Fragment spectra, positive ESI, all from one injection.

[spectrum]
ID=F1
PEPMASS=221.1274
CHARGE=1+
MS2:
165.0538 / 2.3;
175.0739 / 0.5;
175.1221 / 3.5 (C11H15N2+ (loss of CH2O2));
176.1060 / 0.5;
177.1379 / 0.5;
179.1054 / 1.9 (C11H15O2+ (loss of CH2N2));
193.0602 / 1.0;
193.0974 / 0.9;
193.1333 / 1.0;
203.0444 / 0.9;
203.1168 / 23.1 (C12H15N2O+ (loss of H2O));
204.0640 / 0.5;
221.1273 / 100.0 (C12H17N2O2+ precursor)
Interpretation: C12H17N2O2+; most likely C12H16N2O2 as [M+H]+. No structure assigned. Confidence 0.78. tR 122 s.
Possible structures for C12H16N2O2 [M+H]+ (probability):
- 4-(5,6,7,8-tetrahydro-1,8-naphthyridin-2-yl)butanoic acid, O=C(O)CCCc1ccc2c(n1)NCCC2: 0.16
- other: 0.84

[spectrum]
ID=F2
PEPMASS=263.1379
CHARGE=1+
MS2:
70.0646 / 1.2 (C4H8N+);
144.0799 / 1.1 (C10H10N+);
158.0956 / 5.8 (C11H12N+);
159.0910 / 0.6;
161.0703 / 0.9 (C9H9N2O+);
174.0895 / 0.5;
185.1071 / 0.9;
198.0775 / 0.5;
201.1013 / 1.8 (C12H13N2O+ (loss of C2H6O2));
213.1012 / 8.5 (C13H13N2O+ (loss of CH6O2));
216.1008 / 8.4 (C13H14NO2+ (loss of CH5NO));
217.0997 / 1.2;
219.0759 / 1.0;
219.1127 / 1.3;
219.1485 / 0.8 (C13H19N2O+ (loss of CO2));
231.0757 / 0.8;
231.1117 / 9.4 (C13H15N2O2+ (loss of CH4O));
235.1108 / 1.1;
235.1441 / 0.5;
245.0940 / 3.3;
245.1274 / 19.9 (C14H17N2O2+ (loss of H2O));
246.0750 / 0.5;
246.1113 / 1.0 (C14H16NO3+ (loss of NH3));
263.1378 / 100.0 (C14H19N2O3+ precursor)
Interpretation: Composition C14H19N2O3+; not identified further. Confidence 0.99. tR 149 s.

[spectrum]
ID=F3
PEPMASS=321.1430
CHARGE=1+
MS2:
245.1281 / 0.9;
259.1422 / 0.7 (C15H19N2O2+ (loss of CH2O3));
261.0867 / 0.5;
261.1221 / 2.1 (C14H17N2O3+ (loss of C2H4O2));
271.1061 / 0.6 (C15H15N2O3+ (loss of CH6O2));
275.0989 / 0.9;
275.1382 / 1.4;
276.1208 / 0.7 (C15H18NO4+ (loss of CH3NO));
277.1517 / 1.5;
279.1321 / 0.6 (C14H19N2O4+ (loss of C2H2O));
289.0793 / 4.4;
289.1156 / 7.2 (C15H17N2O4+ (loss of CH4O));
293.1179 / 0.6;
293.1443 / 0.6;
303.0949 / 3.2;
303.1315 / 11.2 (C16H19N2O4+ (loss of H2O));
303.1677 / 0.6;
304.1155 / 1.0 (C16H18NO5+ (loss of NH3));
321.1416 / 100.0 (C16H21N2O5+ precursor)
Interpretation: Composition C16H21N2O5+; not identified further. Confidence 1.00. tR 163 s.

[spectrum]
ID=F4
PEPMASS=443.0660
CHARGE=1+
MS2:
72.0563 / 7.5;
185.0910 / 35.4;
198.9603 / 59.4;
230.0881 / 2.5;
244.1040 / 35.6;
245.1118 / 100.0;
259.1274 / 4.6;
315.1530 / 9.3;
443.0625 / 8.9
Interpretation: No annotation. tR 172 s.

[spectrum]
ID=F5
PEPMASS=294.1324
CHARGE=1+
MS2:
202.1201 / 1.4;
204.1371 / 3.3 (C13H18NO+ (loss of C2H2O4));
216.1000 / 2.1 (C13H14NO2+ (loss of C2H6O3));
220.0953 / 1.6 (C12H14NO3+ (loss of C3H6O2));
220.1312 / 1.3;
230.0797 / 1.9 (C13H12NO3+ (loss of C2H8O2));
230.1162 / 2.1 (C14H16NO2+ (loss of CH2O2 + H2O));
232.0935 / 1.4;
232.1313 / 1.8 (C14H18NO2+ (loss of CH2O3));
234.0748 / 2.8 (C12H12NO4+ (loss of C3H8O));
234.1108 / 3.3 (C13H16NO3+ (loss of C2H4O2));
244.0950 / 2.6 (C14H14NO3+ (loss of CH6O2));
248.0903 / 3.6 (C13H14NO4+ (loss of C2H6O));
248.1264 / 8.1 (C14H18NO3+ (loss of CH2O2));
249.1298 / 3.4;
250.1049 / 1.5 (C13H16NO4+ (loss of C2H4O));
258.1110 / 2.2 (C15H16NO3+ (loss of 2 H2O));
262.0690 / 2.6;
262.1057 / 34.4 (C14H16NO4+ (loss of CH4O));
266.0990 / 1.4;
266.1371 / 14.1 (C14H20NO4+ (loss of CO));
276.0829 / 5.4;
276.1213 / 29.1 (C15H18NO4+ (loss of H2O));
276.1603 / 4.7;
276.1932 / 2.4;
277.1249 / 1.6;
280.0432 / 2.3;
294.1319 / 100.0 (C15H20NO5+ precursor)
Interpretation: C15H20NO5+; most likely C15H19NO5 as [M+H]+. No structure assigned. Confidence 0.85. tR 199 s.

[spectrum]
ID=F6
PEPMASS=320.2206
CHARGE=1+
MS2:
110.0956 / 1.1 (C7H12N+);
152.1063 / 0.7 (C9H14NO+);
242.1892 / 1.3 (C17H24N+ (loss of C2H6O3));
260.1993 / 4.2 (C17H26NO+ (loss of C2H4O2));
278.2097 / 5.5 (C17H28NO2+ (loss of C2H2O));
288.1225 / 0.9;
289.1532 / 2.0;
302.2094 / 2.0 (C19H28NO2+ (loss of H2O));
303.1312 / 0.5;
320.2212 / 100.0 (C19H30NO3+ precursor)
Interpretation: C19H30NO3+; most likely C19H29NO3 as [M+H]+. No structure assigned. Confidence 0.80. tR 233 s.

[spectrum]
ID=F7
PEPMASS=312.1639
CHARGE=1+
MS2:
59.0487 / 2.3;
103.0746 / 4.3 (C5H11O2+);
117.0539 / 100.0 (C5H9O3+);
118.0572 / 2.5;
161.0800 / 6.1 (C7H13O4+);
212.1271 / 12.4 (C11H18NO3+);
294.1333 / 2.3;
294.2045 / 6.7
Interpretation: C12H26NO8+; most likely C12H22O8 as [M+NH4]+. No structure assigned. Likely class: Carboxylic acids and derivatives. Confidence 0.99. tR 239 s.
Possible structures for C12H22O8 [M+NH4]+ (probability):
- COC(=O)COCCOCCOCCOCC(=O)OC: 0.23
- CC(O)C(=O)OCCOCCOCCOC(=O)C(C)O: 0.09
- O=C(O)CCOCCOCCOCCOCCC(=O)O: 0.09
- COCC(=O)OCCOCCOCCOC(=O)COC: 0.09
- other: 0.50

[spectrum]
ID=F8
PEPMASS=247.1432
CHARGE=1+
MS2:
147.0543 / 3.4;
174.0903 / 5.8 (C11H12NO+ (loss of C3H7NO));
174.1266 / 3.6;
176.1057 / 2.1;
187.1104 / 3.2;
188.1059 / 2.5;
200.0932 / 3.2;
202.0868 / 3.0;
202.1214 / 99.4 (C13H16NO+ (loss of CH3NO));
204.1370 / 3.5;
212.1057 / 10.9 (C14H14NO+ (loss of H2O + NH3));
218.1036 / 5.1;
219.1499 / 2.3;
229.1343 / 6.0;
230.1161 / 48.8 (C14H16NO2+ (loss of NH3));
247.1436 / 100.0 (C14H19N2O2+ precursor)
Interpretation: Composition C14H19N2O2+; not identified further. Confidence 1.00. tR 262 s.

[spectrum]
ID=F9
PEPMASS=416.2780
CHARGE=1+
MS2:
138.1266 / 3.5 (C9H16N+);
177.1498 / 3.7;
178.1573 / 3.0;
190.1580 / 13.5 (C13H20N+);
259.1313 / 3.2 (C16H19O3+);
274.2146 / 35.5 (C18H28NO+);
354.2755 / 3.2;
370.2714 / 3.4 (C24H36NO2+ (loss of CH2O2));
380.2571 / 6.8;
384.2134 / 4.8;
398.2667 / 76.5 (C25H36NO3+ (loss of H2O));
416.2759 / 100.0 (C25H38NO4+ precursor)
Interpretation: C25H38NO4+; most likely C25H37NO4 as [M+H]+. No structure assigned. Confidence 0.86. tR 280 s.

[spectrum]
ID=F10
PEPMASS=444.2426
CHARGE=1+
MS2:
59.0486 / 3.7;
117.0538 / 100.0 (C5H9O3+);
161.0801 / 11.0 (C7H13O4+);
190.0686 / 2.1;
216.1207 / 3.1;
230.1376 / 4.4 (C11H20NO4+);
384.1397 / 2.9;
398.1595 / 2.5;
426.1544 / 3.5;
426.1926 / 2.8;
426.2638 / 2.4
Interpretation: C18H38NO11+; most likely C18H34O11 as [M+NH4]+. No structure assigned. Likely class: Carboxylic acids and derivatives. Confidence 0.94. tR 286 s.
Possible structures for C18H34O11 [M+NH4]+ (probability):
- COC(=O)COCCOCCOCCOCCOCCOCCOCC(=O)OC: 0.46
- O=C(O)CCOCCOCCOCCOCCOCCOCCOCCC(=O)O: 0.05
- other: 0.49

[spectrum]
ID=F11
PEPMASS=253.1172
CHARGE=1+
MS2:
161.0701 / 4.8 (C9H9N2O+ (loss of C3H8O3));
189.0649 / 2.1 (C10H9N2O2+ (loss of C2H8O2));
193.0963 / 2.5 (C10H13N2O2+ (loss of C2H4O2));
194.1038 / 1.6 (C10H14N2O2+•);
221.0909 / 11.2 (C11H13N2O3+ (loss of CH4O));
222.0943 / 1.0;
253.1170 / 100.0 (C12H17N2O4+ precursor)
Interpretation: C12H17N2O4+; most likely C12H16N2O4 as [M+H]+. No structure assigned. Confidence 0.98. tR 298 s.
Possible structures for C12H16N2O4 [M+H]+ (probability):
- COC(=O)Nc1cc(C)c(NC(=O)OC)cc1C (in silico): 0.11
- methyl 3-[5-(3-methoxy-3-oxopropyl)pyrazin-2-yl]propanoate, COC(=O)CCc1cnc(CCC(=O)OC)cn1: 0.07
- COC(=O)CCc1cnc(CCC(=O)OC)nc1: 0.03
- other: 0.79

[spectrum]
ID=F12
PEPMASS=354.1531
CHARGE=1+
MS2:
220.0951 / 11.0 (C12H14NO3+);
234.1096 / 2.4;
248.0900 / 49.9 (C13H14NO4+);
248.1225 / 2.3;
262.1055 / 8.7 (C14H16NO4+ (loss of C3H8O3));
276.1219 / 5.0 (C15H18NO4+ (loss of C2H6O3));
280.1161 / 100.0 (C14H18NO5+ (loss of C3H6O2));
290.1006 / 7.0 (C15H16NO5+ (loss of C2H8O2));
290.1379 / 2.2;
294.1315 / 13.1 (C15H20NO5+ (loss of C2H4O2));
294.1676 / 2.7;
304.1166 / 5.2 (C16H18NO5+ (loss of CH6O2));
308.1471 / 2.3;
322.1265 / 16.4 (C16H20NO6+ (loss of CH4O));
322.1617 / 3.6;
336.1417 / 6.8 (C17H22NO6+ (loss of H2O));
336.1806 / 3.5;
354.1577 / 18.6
Interpretation: C17H24NO7+; most likely C17H23NO7 as [M+H]+. No structure assigned. Confidence 0.86. tR 301 s.

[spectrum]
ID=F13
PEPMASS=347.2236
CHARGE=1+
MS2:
81.0693 / 2.4 (C6H9+);
83.0850 / 2.6 (C6H11+);
95.0849 / 3.1 (C7H11+);
97.1006 / 3.7 (C7H13+);
103.0384 / 2.1 (C4H7O3+);
105.0692 / 1.5 (C8H9+);
109.1005 / 3.2 (C8H13+);
119.0847 / 3.3 (C9H11+);
123.1163 / 1.7 (C9H15+);
131.0154 / 1.6 (C5H7O2S+);
133.1006 / 1.8 (C10H13+);
137.1321 / 1.6 (C10H17+);
145.1039 / 6.4 (C8H17S+);
147.0797 / 1.5 (C10H11O+);
165.0904 / 1.7 (C10H13O2+);
165.1630 / 1.6 (C12H21+);
179.1057 / 3.1 (C11H15O2+);
189.1630 / 6.9 (C14H21+);
203.1786 / 2.3 (C15H23+);
207.1732 / 2.0 (C14H23O+);
215.1265 / 3.3 (C11H19O4+);
231.1731 / 2.0 (C16H23O+);
263.1992 / 2.1 (C17H27O2+ (loss of CH8O2S));
287.1227 / 1.5;
301.1419 / 2.1;
329.1385 / 1.6;
329.2097 / 2.0;
347.2233 / 100.0 (C18H35O4S+ precursor)
Interpretation: Formula only (level 4): C18H34O4S, [M+H]+. tR 325 s.

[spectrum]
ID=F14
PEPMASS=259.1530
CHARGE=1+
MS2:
67.0536 / 2.4;
83.0849 / 6.1 (C6H11+);
93.0692 / 3.6;
97.1005 / 35.5 (C7H13+);
107.0848 / 15.8 (C8H11+);
109.1005 / 4.0;
125.0953 / 100.0 (C8H13O+);
135.0797 / 15.6 (C9H11O+);
143.1057 / 5.5 (C8H15O2+);
153.0902 / 21.3 (C9H13O2+);
157.1214 / 10.1 (C9H17O2+);
171.1007 / 25.9 (C9H15O3+ (loss of C4H8O2));
185.1165 / 6.5 (C10H17O3+ (loss of C3H6O2));
185.1315 / 2.2;
189.1112 / 53.6 (C9H17O4+ (loss of C4H6O));
199.0743 / 3.6;
199.1108 / 4.9;
203.1267 / 56.7 (C10H19O4+ (loss of C3H4O));
213.0897 / 2.3;
213.1263 / 3.9;
217.1207 / 2.4;
231.0974 / 2.3;
231.1350 / 2.9;
241.1199 / 3.3;
259.1510 / 63.2 (C13H23O5+ precursor)
Interpretation: Composition C13H23O5+; not identified further. Confidence 0.91. tR 338 s.

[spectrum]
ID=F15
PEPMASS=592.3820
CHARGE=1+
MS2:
140.1061 / 62.3 (C8H14NO+);
141.1092 / 2.6;
184.0703 / 1.3;
222.1839 / 2.3;
514.3455 / 1.6;
532.3593 / 9.6 (C31H50NO6+ (loss of C2H4O2));
574.3702 / 10.4 (C33H52NO7+ (loss of H2O));
575.3702 / 1.8;
592.3823 / 100.0 (C33H54NO8+ precursor)
Interpretation: Composition C33H54NO8+; not identified further. Confidence 0.91. tR 359 s.

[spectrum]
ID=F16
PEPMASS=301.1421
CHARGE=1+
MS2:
111.0796 / 9.5 (C7H11O+);
135.0793 / 3.8 (C9H11O+);
157.1006 / 3.8 (C12H13+);
187.0742 / 11.3 (C12H11O2+);
191.0690 / 14.0 (C11H11O3+);
195.1154 / 3.9 (C15H15+);
199.0742 / 5.3 (C13H11O2+);
199.1107 / 11.6 (C14H15O+);
213.0897 / 5.8 (C14H13O2+ (loss of C4H8O2));
213.1263 / 10.1 (C15H17O+ (loss of C3H4O3));
217.0847 / 13.1 (C13H13O3+ (loss of C5H8O));
223.1109 / 6.1 (C16H15O+ (loss of C2H6O3));
227.0683 / 7.9 (C14H11O3+ (loss of C4H10O));
227.1047 / 6.7 (C15H15O2+ (loss of C3H6O2));
227.1409 / 5.8 (C16H19O+ (loss of C2H2O3));
237.1259 / 4.6 (C17H17O+ (loss of CH2O2 + H2O));
241.0856 / 8.4;
241.1208 / 44.5 (C16H17O2+ (loss of C2H4O2));
241.1542 / 6.6;
255.1364 / 16.6 (C17H19O2+ (loss of CH2O2));
255.1726 / 6.0;
259.0945 / 9.0 (C15H15O4+ (loss of C3H6));
259.1303 / 14.0 (C16H19O3+ (loss of C2H2O));
269.1147 / 4.0 (C17H17O3+ (loss of CH4O));
273.1457 / 7.3 (C17H21O3+ (loss of CO));
283.1310 / 17.8 (C18H19O3+ (loss of H2O));
283.1667 / 11.5;
301.1430 / 100.0 (C18H21O4+ precursor)
Interpretation: Composition C18H21O4+; not identified further. Confidence 0.99. tR 365 s.

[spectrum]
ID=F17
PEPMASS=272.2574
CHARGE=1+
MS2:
115.0746 / 12.1 (C6H11O2+);
240.0669 / 0.8;
244.1390 / 0.5;
272.2570 / 100.0 (C16H34NO2+ precursor)
Interpretation: Composition C16H34NO2+; not identified further. Confidence 1.00. tR 371 s.

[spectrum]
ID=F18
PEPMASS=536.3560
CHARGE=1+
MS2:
110.0955 / 19.3 (C7H12N+);
133.0995 / 0.7;
135.0791 / 0.7;
138.1270 / 3.8 (C9H16N+);
154.1212 / 1.8 (C9H16NO+);
156.1002 / 0.9;
161.0951 / 0.7;
165.0891 / 1.0;
182.1161 / 1.2 (C10H16NO2+);
197.2256 / 0.7;
198.1470 / 1.6 (C11H20NO2+);
264.1944 / 1.0;
282.2018 / 0.7;
364.2828 / 0.9;
385.2753 / 0.6;
392.2744 / 1.4;
408.2731 / 5.4;
430.3276 / 5.6 (C27H44NO3+);
431.3276 / 0.7;
448.3389 / 19.4 (C27H46NO4+ (loss of C3H4O3));
449.3390 / 1.6;
500.2751 / 6.1;
500.3333 / 3.2 (C30H46NO5+ (loss of 2 H2O));
504.3083 / 1.1;
518.3441 / 26.1 (C30H48NO6+ (loss of H2O));
519.3436 / 1.6;
527.9874 / 1.0;
536.3560 / 100.0 (C30H50NO7+ precursor)
Interpretation: Ion formula probably C30H50NO7+. Confidence 0.58. tR 380 s.

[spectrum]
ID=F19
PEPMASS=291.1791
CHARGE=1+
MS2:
97.1004 / 6.5 (C7H13+);
107.0846 / 5.3 (C8H11+);
125.0952 / 24.2 (C8H13O+);
135.0795 / 6.3 (C9H11O+);
153.0899 / 6.7 (C9H13O2+);
157.1215 / 4.3 (C9H17O2+);
175.1105 / 3.5;
189.0905 / 3.5;
189.1257 / 3.5;
203.1063 / 4.2;
203.1269 / 20.3 (C10H19O4+ (loss of C4H8O2));
213.0898 / 3.9;
213.1270 / 4.5;
215.1261 / 16.9 (C11H19O4+ (loss of C3H8O2));
217.0849 / 7.4;
217.1208 / 5.5;
227.1414 / 3.5;
229.1419 / 100.0 (C12H21O4+ (loss of C2H6O2));
231.0997 / 13.1;
231.1358 / 10.9;
245.1146 / 4.4;
245.1516 / 10.6;
259.0947 / 9.2;
259.1311 / 5.4;
259.1523 / 63.0 (C13H23O5+ (loss of CH4O));
273.1071 / 5.3;
273.1465 / 10.1;
273.1834 / 6.5
Interpretation: C14H27O6+; most likely C14H26O6 as [M+H]+. No structure assigned. Confidence 0.95. tR 390 s.

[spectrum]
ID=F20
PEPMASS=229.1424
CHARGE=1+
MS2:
83.0848 / 1.0 (C6H11+);
97.1003 / 4.9 (C7H13+);
107.0847 / 1.9 (C8H11+);
109.1003 / 0.5 (C8H13+);
125.0952 / 9.3 (C8H13O+);
135.0795 / 1.5 (C9H11O+ (loss of C3H10O3));
153.0900 / 1.3 (C9H13O2+ (loss of C3H8O2));
157.1213 / 0.6 (C9H17O2+ (loss of C3H4O2));
169.1008 / 0.7;
171.1015 / 0.6;
183.1159 / 0.7;
187.1107 / 0.9;
197.1162 / 1.5 (C11H17O3+ (loss of CH4O));
201.0891 / 0.9;
201.1262 / 1.3;
203.1265 / 1.8 (C10H19O4+ (loss of C2H2));
211.1102 / 0.8;
229.1413 / 100.0 (C12H21O4+ precursor)
Interpretation: Composition C12H21O4+; not identified further. Confidence 1.00. tR 399 s.

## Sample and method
Source given for the study: environmental samples
Instrument: LTQ Orbitrap Elite
Material: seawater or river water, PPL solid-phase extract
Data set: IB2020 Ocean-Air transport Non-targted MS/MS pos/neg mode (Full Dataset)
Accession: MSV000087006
